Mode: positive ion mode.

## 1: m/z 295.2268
81.071   31.0 (C6H9+)
83.086   19.5 (C6H11+)
93.070   29.4 (C7H9+)
95.086   28.7 (C7H11+)
97.102   36.1 (C7H13+)
99.081   33.3 (C6H11O+)
107.086   22.1 (C8H11+)
109.102   21.0 (C8H13+)
121.102   20.0
125.096   28.3 (C8H13O+)
133.101   21.0
151.112   43.3 (C10H15O+)
277.216   100.0 (C18H29O2+)
295.227   48.1 (C18H31O3+ precursor)
Ion formula C18H31O3+; adduct and structure open. Estimated probability 1.00. Retention time: 300 s.

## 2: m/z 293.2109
81.071   13.6 (C6H9+)
95.050   25.0 (C6H7O+)
95.086   11.3 (C7H11+)
99.081   10.0 (C6H11O+)
107.086   11.3 (C8H11+)
109.101   10.5 (C8H13+)
119.086   10.0 (C9H11+)
149.096   11.5 (C10H13O+)
151.112   56.1 (C10H15O+)
163.112   16.8 (C11H15O+)
177.128   12.5 (C12H17O+)
223.133   15.7 (C13H19O3+)
275.201   28.8 (C18H27O2+)
293.211   100.0 (C18H29O3+ precursor)
Ion formula C18H29O3+; adduct and structure open. Estimated probability 1.00. Retention time: 337 s.

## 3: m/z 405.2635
81.071   13.4 (C6H9+)
95.086   16.7 (C7H11+)
105.070   12.2 (C8H9+)
133.101   11.3
135.117   10.2
145.101   30.6 (C11H13+)
147.117   16.2
159.117   15.9 (C12H15+)
199.148   11.8 (C15H19+)
235.169   11.6 (C15H23O2+)
323.237   17.7 (C23H31O+)
341.248   100.0 (C23H33O2+)
359.258   12.2 (C23H35O3+)
387.253   17.4 (C24H35O4+)
Ion formula C24H37O5+; adduct and structure open. Estimated probability 1.00. Retention time: 313 s.

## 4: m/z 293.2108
81.071   11.7 (C6H9+)
93.070   10.0 (C7H9+)
95.050   24.7 (C6H7O+)
95.086   15.2 (C7H11+)
119.086   9.6 (C9H11+)
137.096   9.4 (C9H13O+)
149.096   12.1 (C10H13O+)
151.112   51.0 (C10H15O+)
159.117   9.1 (C12H15+)
163.112   12.5 (C11H15O+)
177.127   12.3 (C12H17O+)
223.134   10.8 (C13H19O3+)
275.201   31.2 (C18H27O2+)
293.211   100.0 (C18H29O3+ precursor)
Ion formula C18H29O3+; adduct and structure open. Estimated probability 1.00. Retention time: 315 s.

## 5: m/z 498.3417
93.071   13.9 (C7H9+)
95.086   14.7 (C7H11+)
109.101   30.9 (C8H13+)
139.112   61.8 (C9H15O+)
151.112   20.3 (C10H15O+)
155.107   42.2 (C9H15O2+)
170.118   34.5 (C9H16NO2+)
173.118   46.2 (C9H17O3+)
193.122   28.6 (C12H17O2+)
211.133   78.1 (C12H19O3+)
275.202   13.7 (C18H27O2+)
293.211   100.0 (C18H29O3+)
462.266   23.6
498.348   42.6 (C27H48NO7+ precursor)
Ion formula C27H48NO7+; adduct and structure open. Estimated probability 0.91. Retention time: 301 s.

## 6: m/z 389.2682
81.070   8.5 (C6H9+)
95.086   9.7 (C7H11+)
107.086   8.0 (C8H11+)
135.117   8.4
145.101   9.4 (C11H13+)
147.117   12.1
157.101   10.1 (C12H13+)
159.117   11.3 (C12H15+)
175.112   8.7 (C12H15O+)
335.237   31.5 (C24H31O+)
343.263   7.6 (C23H35O2+)
353.247   61.8 (C24H33O2+)
371.258   38.5 (C24H35O3+)
389.269   100.0 (C24H37O4+ precursor)
Ion formula C24H37O4+; adduct and structure open. Estimated probability 1.00. Retention time: 308 s.

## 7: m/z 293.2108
81.070   14.2 (C6H9+)
93.071   11.8 (C7H9+)
95.050   24.7 (C6H7O+)
95.086   15.9 (C7H11+)
107.086   11.6 (C8H11+)
119.086   10.2 (C9H11+)
149.096   11.4 (C10H13O+)
151.112   45.9 (C10H15O+)
159.117   9.9 (C12H15+)
163.112   17.6 (C11H15O+)
177.127   10.8 (C12H17O+)
223.133   9.4 (C13H19O3+)
275.201   38.4 (C18H27O2+)
293.211   100.0 (C18H29O3+ precursor)
Ion formula C18H29O3+; adduct and structure open. Estimated probability 1.00. Retention time: 310 s.

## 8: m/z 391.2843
81.071   13.7 (C6H9+)
107.086   16.4 (C8H11+)
147.117   16.1
149.023   42.8 (C8H5O3+)
159.117   15.5 (C12H15+)
161.133   14.7 (C12H17+)
215.180   19.9 (C16H23+)
255.210   18.0 (C19H27+)
257.226   23.9
309.258   15.0 (C23H33+)
327.268   25.4 (C23H35O+)
337.252   17.5 (C24H33O+)
355.263   100.0 (C24H35O2+)
373.274   33.8 (C24H37O3+)
Ion formula C24H39O4+; adduct and structure open. Estimated probability 1.00. Retention time: 313 s.

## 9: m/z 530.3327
121.102   13.3
132.102   31.2 (C6H14NO2+)
149.096   17.6 (C10H13O+)
163.112   25.7 (C11H15O+)
182.154   18.2 (C11H20NO+)
184.133   31.9 (C10H18NO2+)
191.107   24.8 (C12H15O2+)
226.144   30.1 (C12H20NO3+)
227.128   25.7 (C12H19O4+)
280.190   21.4 (C16H26NO3+)
322.201   17.7
340.212   100.0 (C18H30NO5+)
358.222   88.5 (C18H32NO6+)
494.311   15.5 (C27H44NO7+)
C27H48NO9+; most likely C27H47NO9 as [M+H]+. No structure assigned. Estimated probability 0.97. Retention time: 311 s.

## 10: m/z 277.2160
79.055   14.6 (C6H7+)
81.071   24.7 (C6H9+)
93.070   32.6 (C7H9+)
95.086   13.8 (C7H11+)
105.070   12.2 (C8H9+)
107.086   27.7 (C8H11+)
109.102   11.1 (C8H13+)
121.101   20.0
133.101   12.0
135.117   27.0
149.132   17.5 (C11H17+)
161.133   12.8 (C12H17+)
259.207   11.2 (C18H27O+)
277.216   100.0 (C18H29O2+ precursor)
Ion formula C18H29O2+; adduct and structure open. Estimated probability 1.00. Retention time: 320 s.

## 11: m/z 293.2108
81.070   12.9 (C6H9+)
91.055   8.9 (C7H7+)
93.070   10.2 (C7H9+)
95.050   23.9 (C6H7O+)
95.086   13.5 (C7H11+)
107.086   8.8 (C8H11+)
119.086   10.7 (C9H11+)
149.096   9.6 (C10H13O+)
151.112   54.8 (C10H15O+)
163.112   15.1 (C11H15O+)
177.128   9.1 (C12H17O+)
223.133   11.4 (C13H19O3+)
275.201   27.4 (C18H27O2+)
293.211   100.0 (C18H29O3+ precursor)
Ion formula C18H29O3+; adduct and structure open. Estimated probability 1.00. Retention time: 330 s.

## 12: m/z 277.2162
79.055   21.3 (C6H7+)
81.070   18.0 (C6H9+)
93.070   47.6 (C7H9+)
95.086   17.1 (C7H11+)
105.070   12.1 (C8H9+)
107.086   26.8 (C8H11+)
109.102   11.7 (C8H13+)
119.086   13.0 (C9H11+)
121.101   26.1
133.101   16.7
135.117   29.2
149.133   18.3 (C11H17+)
161.133   13.5 (C12H17+)
277.216   100.0 (C18H29O2+ precursor)
Ion formula C18H29O2+; adduct and structure open. Estimated probability 1.00. Retention time: 337 s.

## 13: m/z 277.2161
79.055   15.9 (C6H7+)
81.070   20.2 (C6H9+)
93.070   37.4 (C7H9+)
95.086   18.4 (C7H11+)
105.070   13.3 (C8H9+)
107.086   24.4 (C8H11+)
109.101   14.0 (C8H13+)
119.085   12.5 (C9H11+)
121.101   21.5
133.101   16.2
135.117   21.7
147.117   15.2
149.133   18.4 (C11H17+)
277.216   100.0 (C18H29O2+ precursor)
Ion formula C18H29O2+; adduct and structure open. Estimated probability 1.00. Retention time: 331 s.

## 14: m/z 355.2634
81.071   11.7 (C6H9+)
95.086   11.3 (C7H11+)
105.070   9.8 (C8H9+)
107.086   11.1 (C8H11+)
109.101   6.8 (C8H13+)
133.101   9.9
145.101   10.9 (C11H13+)
147.117   12.6
159.117   14.9 (C12H15+)
161.132   7.5 (C12H17+)
199.148   7.8 (C15H19+)
213.163   9.2 (C16H21+)
337.253   8.8 (C24H33O+)
355.264   100.0 (C24H35O2+ precursor)
Ion formula C24H35O2+; adduct and structure open. Estimated probability 1.00. Retention time: 311 s.

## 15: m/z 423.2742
81.070   10.5 (C6H9+)
93.070   17.5 (C7H9+)
95.086   21.6 (C7H11+)
107.086   11.6 (C8H11+)
145.101   11.9 (C11H13+)
147.117   12.9
159.117   12.8 (C12H15+)
323.237   15.1 (C23H31O+)
341.247   28.5 (C23H33O2+)
351.233   23.5 (C24H31O2+)
369.243   15.5 (C24H33O3+)
387.254   12.1 (C24H35O4+)
405.264   100.0 (C24H37O5+)
423.274   10.4 (C24H39O6+ precursor)
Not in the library, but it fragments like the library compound (CC(CCC(=O)O)C1CCC2C3C(=O)C(O)C4CC(O)CCC4(C)C3CCC12C) offset by +15.9949 = +O. That gives C24H38O6 ([M+H]+). The formula is firmer than the structure. Retention time: 304 s.

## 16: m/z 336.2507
180.100   28.9 (C8H15NNaO2+)
194.115   12.4 (C9H17NNaO2+)
208.131   2.7 (C10H19NNaO2+)
259.173   1.4
336.251   100.0 (C18H35NNaO3+ precursor)
Ion formula C18H35NNaO3+; adduct and structure open. This ion alone may not settle the call. Estimated probability 0.94. Retention time: 331 s.

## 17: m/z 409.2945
81.070   4.9 (C6H9+)
93.070   5.7 (C7H9+)
107.086   5.5 (C8H11+)
133.101   4.8
135.117   5.0
147.117   5.7
159.117   4.9 (C12H15+)
161.133   5.3 (C12H17+)
193.122   5.4 (C12H17O2+)
293.211   5.6 (C18H29O3+)
337.253   5.5 (C24H33O+)
343.263   5.5 (C23H35O2+)
355.263   100.0 (C24H35O2+)
373.274   12.8 (C24H37O3+)
C24H41O5+; most likely C24H40O5 as [M+H]+. No structure assigned. Likely class: Steroids and steroid derivatives. Estimated probability 0.94. Retention time: 319 s.
Candidates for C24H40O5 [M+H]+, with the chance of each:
  3alpha,7beta,21chi-Trihydroxy-5beta-cholan-24-oic Acid, CC12CCC(O)CC1CC(O)C1C2CCC2(C)C(C(CO)CCC(=O)O)CCC12 (0.09)
  3alpha,11beta,12beta-Trihydroxy-5beta-cholan-24-oic Acid, CC(CCC(=O)O)C1CCC2C3CCC4CC(O)CCC4(C)C3C(O)C(O)C12C (0.05)
  CC(CCC(=O)O)C1CCC2C3C(O)CC4CC(O)CCC4(CO)C3CCC12C (0.05)
  cholic acid, CC(CCC(=O)O)C1CCC2C3C(O)CC4CC(O)CCC4(C)C3CC(O)C12C (0.04)
  3a,7a,14a-(OH)3-5b-cholanic acid, CC(CCC(=O)O)C1CCC2(O)C3C(O)CC4CC(O)CCC4(C)C3CCC12C (0.04)
  something else (0.73)

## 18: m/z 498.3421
81.071   10.5 (C6H9+)
83.086   11.0 (C6H11+)
95.049   11.5 (C6H7O+)
109.101   17.1 (C8H13+)
139.112   31.0 (C9H15O+)
155.107   22.1 (C9H15O2+)
170.118   17.4 (C9H16NO2+)
173.117   20.1 (C9H17O3+)
193.122   26.2 (C12H17O2+)
211.133   60.3 (C12H19O3+)
223.133   11.7 (C13H19O3+)
275.200   16.8 (C18H27O2+)
293.211   100.0 (C18H29O3+)
311.221   28.6 (C18H31O4+)
Ion formula C27H48NO7+; adduct and structure open. Estimated probability 0.91. Retention time: 312 s.

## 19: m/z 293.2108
81.071   14.8 (C6H9+)
93.070   9.2 (C7H9+)
95.050   26.0 (C6H7O+)
95.086   13.3 (C7H11+)
107.086   9.6 (C8H11+)
133.101   9.0
137.096   10.0 (C9H13O+)
145.101   9.2 (C11H13+)
149.096   11.8 (C10H13O+)
151.112   34.8 (C10H15O+)
163.112   11.7 (C11H15O+)
223.133   8.9 (C13H19O3+)
275.200   31.7
293.211   100.0 (C18H29O3+ precursor)
Ion formula C18H29O3+; adduct and structure open. Estimated probability 1.00. Retention time: 321 s.

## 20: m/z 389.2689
107.086   5.8 (C8H11+)
145.101   19.1 (C11H13+)
147.117   46.4
159.116   6.0 (C12H15+)
161.133   7.6 (C12H17+)
165.128   6.7 (C11H17O+)
199.148   7.6 (C15H19+)
211.148   7.0 (C16H19+)
213.164   7.0 (C16H21+)
307.242   13.7 (C23H31+)
325.253   100.0 (C23H33O+)
335.237   13.9
353.248   28.1 (C24H33O2+)
371.258   55.3 (C24H35O3+)
Ion formula C24H37O4+; adduct and structure open. Likely class: Steroids and steroid derivatives. Estimated probability 1.00. Retention time: 334 s.

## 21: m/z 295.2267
81.070   33.7 (C6H9+)
93.070   31.2 (C7H9+)
95.086   29.7 (C7H11+)
97.102   35.1 (C7H13+)
99.081   36.8 (C6H11O+)
107.086   30.0 (C8H11+)
109.102   24.7 (C8H13+)
125.096   37.3 (C8H13O+)
135.117   21.5
151.112   43.7 (C10H15O+)
163.112   21.1 (C11H15O+)
189.112   25.4
277.216   100.0 (C18H29O2+)
295.227   48.4 (C18H31O3+ precursor)
Ion formula C18H31O3+; adduct and structure open. Estimated probability 1.00. Retention time: 305 s.

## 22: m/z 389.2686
95.086   14.5 (C7H11+)
107.086   10.5 (C8H11+)
133.101   10.9
135.117   11.0
145.101   16.6 (C11H13+)
147.117   17.9
157.101   11.3 (C12H13+)
159.117   15.7 (C12H15+)
189.127   11.4 (C13H17O+)
325.252   10.2 (C23H33O+)
335.237   53.0 (C24H31O+)
353.248   100.0 (C24H33O2+)
371.258   59.7 (C24H35O3+)
389.269   26.6 (C24H37O4+ precursor)
Ion formula C24H37O4+; adduct and structure open. Estimated probability 1.00. Retention time: 303 s.

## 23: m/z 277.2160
79.055   15.3 (C6H7+)
81.070   15.8 (C6H9+)
93.070   36.5 (C7H9+)
95.086   18.5 (C7H11+)
105.070   13.0 (C8H9+)
107.086   22.6 (C8H11+)
119.086   9.7 (C9H11+)
121.101   16.5
133.101   13.6
135.117   20.4
147.117   11.3
161.132   13.4 (C12H17+)
259.206   13.1 (C18H27O+)
277.216   100.0 (C18H29O2+ precursor)
Ion formula C18H29O2+; adduct and structure open. Possibly formed in the source. Estimated probability 1.00. Retention time: 325 s.

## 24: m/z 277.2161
79.055   23.0 (C6H7+)
81.071   22.1 (C6H9+)
93.070   45.1 (C7H9+)
95.086   18.9 (C7H11+)
107.086   27.9 (C8H11+)
119.086   12.1 (C9H11+)
121.101   21.7
133.101   11.2
135.117   27.2
149.133   18.1 (C11H17+)
161.133   12.5 (C12H17+)
163.112   11.9 (C11H15O+)
259.206   12.9 (C18H27O+)
277.216   100.0 (C18H29O2+ precursor)
Ion formula C18H29O2+; adduct and structure open. Estimated probability 1.00. Retention time: 304 s.

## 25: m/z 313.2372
81.071   17.9 (C6H9+)
93.070   11.4 (C7H9+)
95.086   13.5 (C7H11+)
99.081   19.5 (C6H11O+)
107.086   12.1 (C8H11+)
109.102   14.2 (C8H13+)
121.101   10.9
135.117   12.5
141.128   41.8
161.132   10.4 (C12H17+)
163.112   16.0 (C11H15O+)
169.122   18.2 (C10H17O2+)
277.216   59.6 (C18H29O2+)
295.227   100.0 (C18H31O3+)
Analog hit: FA 18:2;O | [M+H]+ | delta +15.9949 | +O. Formula C18H32O4, [M+H]+. Probably an extra oxygen (hydroxylated or oxidized form); the site is not known. The link is tentative. Retention time: 303 s.

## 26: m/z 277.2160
79.055   22.2 (C6H7+)
81.070   20.3 (C6H9+)
91.055   12.7 (C7H7+)
93.070   44.1 (C7H9+)
95.086   20.1 (C7H11+)
105.070   12.5 (C8H9+)
107.086   27.3 (C8H11+)
121.101   24.7
135.117   26.3
147.117   16.5
149.132   18.9 (C11H17+)
161.132   12.1 (C12H17+)
259.205   12.6
277.216   100.0 (C18H29O2+ precursor)
Ion formula C18H29O2+; adduct and structure open. Estimated probability 1.00. Retention time: 309 s.

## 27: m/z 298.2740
81.071   90.5 (C6H9+)
83.086   68.0 (C6H11+)
95.086   100.0 (C7H11+)
97.102   74.4 (C7H13+)
109.102   63.2 (C8H13+)
111.117   35.8 (C8H15+)
121.101   33.2
123.117   33.4 (C9H15+)
147.117   34.4
225.132   88.3
245.227   61.0 (C18H29+)
263.236   49.0
281.247   39.2
298.274   64.6 (C18H36NO2+ precursor)
Ion formula C18H36NO2+; adduct and structure open. Likely class: Fatty Acyls. Estimated probability 1.00. Retention time: 327 s.

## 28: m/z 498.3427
81.071   11.0 (C6H9+)
95.050   16.0 (C6H7O+)
109.101   17.0 (C8H13+)
139.112   30.3 (C9H15O+)
151.112   15.1 (C10H15O+)
155.107   20.3 (C9H15O2+)
170.117   23.3 (C9H16NO2+)
173.118   24.4 (C9H17O3+)
193.122   32.5 (C12H17O2+)
211.133   74.7 (C12H19O3+)
275.201   15.0 (C18H27O2+)
293.211   100.0 (C18H29O3+)
311.221   15.0
498.345   22.1 (C27H48NO7+ precursor)
Ion formula C27H48NO7+; adduct and structure open. Estimated probability 0.91. Retention time: 306 s.

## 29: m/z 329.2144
81.071   20.7 (C6H9+)
87.027   27.5 (C4H7S+)
93.070   19.1 (C7H9+)
95.086   16.8 (C7H11+)
97.011   16.7 (C5H5S+)
121.101   15.1
133.101   12.6
157.104   19.8 (C9H17S+)
167.089   15.6 (C10H15S+)
183.120   48.6 (C11H19S+)
277.216   22.2 (C18H29O2+)
293.193   51.0
311.204   100.0 (C18H31O2S+)
329.214   28.5 (C18H33O3S+ precursor)
Ion formula C18H33O3S+; adduct and structure open. Estimated probability 0.91. Retention time: 334 s.

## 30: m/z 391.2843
81.071   13.2 (C6H9+)
95.086   11.1 (C7H11+)
105.070   13.9 (C8H9+)
133.101   13.8
145.101   11.1 (C11H13+)
147.117   12.8
149.023   13.8 (C8H5O3+)
159.117   33.5 (C12H15+)
161.133   11.2 (C12H17+)
173.133   11.5 (C13H17+)
337.252   23.8 (C24H33O+)
355.263   100.0 (C24H35O2+)
373.274   44.6 (C24H37O3+)
391.285   11.1 (C24H39O4+ precursor)
C24H39O4+; most likely C24H38O4 as [M+H]+. No structure assigned. Estimated probability 0.81. Retention time: 300 s.
Candidates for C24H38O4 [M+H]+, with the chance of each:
  CC(CCC(=O)O)C1CCC2C3CC(=O)C4CC(O)CCC4(C)C3CCC12C (0.09)
  3beta,7beta-Dihydroxychol-5-en-24-oic Acid, CC(CCC(=O)O)C1CCC2C3C(O)C=C4CC(O)CCC4(C)C3CCC12C (0.05)
  something else (0.86)

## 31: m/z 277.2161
79.055   22.8 (C6H7+)
81.070   19.6 (C6H9+)
93.070   40.0 (C7H9+)
95.086   17.1 (C7H11+)
105.070   12.9 (C8H9+)
107.086   24.8 (C8H11+)
109.102   12.1 (C8H13+)
121.101   19.3
133.101   13.7
135.117   23.3
147.117   10.9
149.132   17.8 (C11H17+)
259.207   11.3 (C18H27O+)
277.216   100.0 (C18H29O2+ precursor)
Ion formula C18H29O2+; adduct and structure open. Estimated probability 1.00. Retention time: 314 s.

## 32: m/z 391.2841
81.070   9.4 (C6H9+)
105.070   14.5 (C8H9+)
133.101   13.1
145.101   12.8 (C11H13+)
147.117   8.7
149.023   15.0 (C8H5O3+)
159.117   37.3 (C12H15+)
161.132   9.8 (C12H17+)
199.148   10.1 (C15H19+)
319.242   8.4 (C24H31+)
337.253   17.1 (C24H33O+)
355.263   100.0 (C24H35O2+)
373.274   52.4 (C24H37O3+)
391.286   11.0 (C24H39O4+ precursor)
C24H39O4+; most likely C24H38O4 as [M+H]+. No structure assigned. Estimated probability 0.80. Retention time: 323 s.
Candidates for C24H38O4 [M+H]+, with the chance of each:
  CC(CCC(=O)O)C1CCC2C3CC(=O)C4CC(O)CCC4(C)C3CCC12C (0.09)
  3beta,7beta-Dihydroxychol-5-en-24-oic Acid, CC(CCC(=O)O)C1CCC2C3C(O)C=C4CC(O)CCC4(C)C3CCC12C (0.05)
  something else (0.86)

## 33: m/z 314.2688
81.070   43.5 (C6H9+)
95.086   75.5 (C7H11+)
109.102   61.5 (C8H13+)
121.101   46.3
141.091   30.1 (C8H13O2+)
141.127   53.6 (C9H17O+)
156.139   27.6 (C9H18NO+)
158.118   100.0 (C8H16NO2+)
159.102   46.0 (C8H15O3+)
183.138   25.9 (C11H19O2+)
233.226   25.6 (C17H29+)
261.221   26.2 (C18H29O+)
279.232   65.3 (C18H31O2+)
296.259   59.6 (C18H34NO2+)
Ion formula C18H36NO3+; adduct and structure open. Estimated probability 0.99. Retention time: 332 s.

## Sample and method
Source: Mus musculus
Mass spectrometer: Q Exactive
Health: healthy
Treatment: iron-supplemented diet (0.6% Fe)
Extract: methanol-water (4:1)
Method: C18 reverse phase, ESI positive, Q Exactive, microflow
Time: day 33
Material: feces
Title: 09182020 Mouse diet study microflow
